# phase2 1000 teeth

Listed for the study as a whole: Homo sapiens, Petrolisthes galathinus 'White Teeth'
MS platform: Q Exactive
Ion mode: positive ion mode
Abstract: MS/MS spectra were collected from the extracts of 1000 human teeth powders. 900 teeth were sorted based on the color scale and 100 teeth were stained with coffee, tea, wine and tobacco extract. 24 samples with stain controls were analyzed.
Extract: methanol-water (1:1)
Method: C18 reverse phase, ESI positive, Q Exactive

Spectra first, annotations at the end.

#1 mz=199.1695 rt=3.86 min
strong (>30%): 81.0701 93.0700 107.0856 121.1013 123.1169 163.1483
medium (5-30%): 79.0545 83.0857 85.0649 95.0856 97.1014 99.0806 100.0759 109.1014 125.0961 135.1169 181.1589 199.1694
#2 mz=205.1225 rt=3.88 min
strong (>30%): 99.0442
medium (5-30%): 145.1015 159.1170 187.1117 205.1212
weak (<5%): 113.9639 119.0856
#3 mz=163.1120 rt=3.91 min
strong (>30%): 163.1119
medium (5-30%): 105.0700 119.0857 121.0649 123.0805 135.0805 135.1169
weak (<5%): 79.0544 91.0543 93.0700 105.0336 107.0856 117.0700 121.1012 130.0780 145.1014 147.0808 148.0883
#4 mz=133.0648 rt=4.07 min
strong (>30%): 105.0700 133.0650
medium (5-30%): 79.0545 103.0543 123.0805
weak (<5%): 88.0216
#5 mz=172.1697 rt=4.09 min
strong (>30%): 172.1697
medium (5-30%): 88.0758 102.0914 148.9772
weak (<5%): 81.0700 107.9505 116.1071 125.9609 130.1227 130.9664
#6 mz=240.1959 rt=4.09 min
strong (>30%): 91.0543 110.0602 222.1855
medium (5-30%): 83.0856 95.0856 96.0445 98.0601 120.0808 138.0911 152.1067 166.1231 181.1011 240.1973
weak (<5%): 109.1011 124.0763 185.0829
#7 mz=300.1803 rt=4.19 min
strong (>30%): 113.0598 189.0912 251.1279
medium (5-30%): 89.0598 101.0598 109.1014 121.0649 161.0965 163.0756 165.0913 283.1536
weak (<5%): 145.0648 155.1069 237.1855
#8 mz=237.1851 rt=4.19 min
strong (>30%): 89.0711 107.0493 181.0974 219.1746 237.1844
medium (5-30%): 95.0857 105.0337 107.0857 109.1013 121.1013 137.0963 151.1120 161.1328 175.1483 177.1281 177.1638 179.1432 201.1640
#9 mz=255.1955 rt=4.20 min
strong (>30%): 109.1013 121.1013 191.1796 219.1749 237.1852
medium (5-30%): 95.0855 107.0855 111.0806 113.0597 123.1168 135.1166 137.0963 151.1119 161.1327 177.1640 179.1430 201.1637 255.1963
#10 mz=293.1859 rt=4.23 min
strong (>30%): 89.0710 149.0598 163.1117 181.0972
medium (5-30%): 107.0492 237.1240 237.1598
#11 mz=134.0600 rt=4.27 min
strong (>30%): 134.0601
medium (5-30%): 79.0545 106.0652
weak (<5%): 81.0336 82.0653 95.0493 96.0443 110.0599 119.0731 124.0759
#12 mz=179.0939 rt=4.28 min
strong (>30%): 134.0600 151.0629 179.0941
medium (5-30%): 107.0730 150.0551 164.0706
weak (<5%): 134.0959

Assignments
1 (199.1695): Ion C12H23O2+, likely [M+H]+ of C12H22O2; structure open. (p = 0.83).
Annotated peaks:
  79.0545 = C6H7+
  81.0701 = C6H9+
  83.0857 = C6H11+
  85.0649 = C5H9O+
  93.0700 = C7H9+
  95.0856 = C7H11+
  97.1014 = C7H13+
  99.0806 = C6H11O+
  107.0856 = C8H11+
  109.1014 = C8H13+
  121.1013 = C9H13+
  123.1169 = C9H15+
  125.0961 = C8H13O+
  135.1169 = C10H15+
  163.1483 = C12H19+
  181.1589 = C12H21O+
  199.1694 = C12H23O2+ (precursor)
2 (205.1225): The ion is C13H17O2+.
Annotated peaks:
  99.0442 = C5H7O2+
  145.1015 = C11H13+
  159.1170 = C12H15+
  187.1117 = C13H15O+
  205.1212 = C13H17O2+ (precursor)
3 (163.1120): The ion is C11H15O+.
Annotated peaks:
  79.0544 = C6H7+
  91.0543 = C7H7+
  93.0700 = C7H9+
  105.0336 = C7H5O+
  105.0700 = C8H9+
  107.0856 = C8H11+
  117.0700 = C9H9+
  119.0857 = C9H11+
  121.0649 = C8H9O+
  121.1012 = C9H13+
  123.0805 = C8H11O+
  135.0805 = C9H11O+
  135.1169 = C10H15+
  145.1014 = C11H13+
  147.0808 = C10H11O+
  163.1119 = C11H15O+ (precursor)
4 (133.0648): The ion is C9H9O+. Class: Benzene and substituted derivatives.
Annotated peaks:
  79.0545 = C6H7+
  103.0543 = C8H7+
  105.0700 = C8H9+
  133.0650 = C9H9O+ (precursor)
5 (172.1697): Ion C10H22NO+, likely [M+H]+ of C10H21NO; structure open.
Annotated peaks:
  88.0758 = C4H10NO+
  102.0914 = C5H12NO+
  116.1071 = C6H14NO+
  172.1697 = C10H22NO+ (precursor)
Structure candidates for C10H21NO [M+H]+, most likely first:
  0.12 Decanamide, CCCCCCCCCC(N)=O
  0.07 N,N-Dimethyloctanamide, CCCCCCCC(=O)N(C)C
  0.81 not listed
6 (240.1959): Ion C14H26NO2+, likely [M+H]+ of C14H25NO2; structure open. (p = 0.93).
Annotated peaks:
  83.0856 = C6H11+
  91.0543 = C7H7+
  95.0856 = C7H11+
  96.0445 = C5H6NO+
  98.0601 = C5H8NO+
  109.1011 = C8H13+
  110.0602 = C6H8NO+
  120.0808 = C8H10N+
  138.0911 = C8H12NO+
  152.1067 = C9H14NO+
  166.1231 = C10H16NO+
  222.1855 = C14H24NO+
  240.1973 = C14H26NO2+ (precursor)
7 (300.1803): Ion C15H26NO5+, likely [M+NH4]+ of C15H22O5; structure open. (p = 0.86).
Annotated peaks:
  89.0598 = C4H9O2+
  101.0598 = C5H9O2+
  109.1014 = C8H13+
  113.0598 = C6H9O2+
  121.0649 = C8H9O+
  161.0965 = C11H13O+
  163.0756 = C10H11O2+
  165.0913 = C10H13O2+
  189.0912 = C12H13O2+
  251.1279 = C14H19O4+
  283.1536 = C15H23O5+
8 (237.1851): The ion is C15H25O2+. Co-elutes with 9, which gives this ion as a fragment: possibly formed in the source.
Annotated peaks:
  95.0857 = C7H11+
  105.0337 = C7H5O+
  107.0493 = C7H7O+
  107.0857 = C8H11+
  109.1013 = C8H13+
  121.1013 = C9H13+
  137.0963 = C9H13O+
  151.1120 = C10H15O+
  161.1328 = C12H17+
  175.1483 = C13H19+
  177.1281 = C12H17O+
  177.1638 = C13H21+
  179.1432 = C12H19O+
  201.1640 = C15H21+
  219.1746 = C15H23O+
  237.1844 = C15H25O2+ (precursor)
9 (255.1955): The ion is C15H27O3+. (p = 1.00).
Annotated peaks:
  95.0855 = C7H11+
  107.0855 = C8H11+
  109.1013 = C8H13+
  111.0806 = C7H11O+
  113.0597 = C6H9O2+
  121.1013 = C9H13+
  123.1168 = C9H15+
  135.1166 = C10H15+
  137.0963 = C9H13O+
  151.1119 = C10H15O+
  161.1327 = C12H17+
  177.1640 = C13H21+
  179.1430 = C12H19O+
  191.1796 = C14H23+
  201.1637 = C15H21+
  219.1749 = C15H23O+
  237.1852 = C15H25O2+
  255.1963 = C15H27O3+ (precursor)
10 (293.1859): Ion C16H25N2O3+, likely [M+H]+ of C16H24N2O3; structure open. Class: Benzene and substituted derivatives. (p = 0.94).
Annotated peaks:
  89.0710 = C3H9N2O+
  107.0492 = C7H7O+
  149.0598 = C9H9O2+
  163.1117 = C11H15O+
  181.0972 = C9H13N2O2+
  237.1240 = C12H17N2O3+
  237.1598 = C13H21N2O2+
Structure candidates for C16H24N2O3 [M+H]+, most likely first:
  0.19 CCC(=O)NNC(=O)CCc1ccc(O)c(C(C)(C)C)c1 (in silico)
  0.81 not listed
11 (134.0600): The ion is C8H8NO+. Co-elutes with 12, which gives this ion as a fragment: possibly formed in the source.
Annotated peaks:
  79.0545 = C6H7+
  81.0336 = C5H5O+
  95.0493 = C6H7O+
  96.0443 = C5H6NO+
  106.0652 = C7H8N+
  134.0601 = C8H8NO+ (precursor)
12 (179.0939): Not annotated.
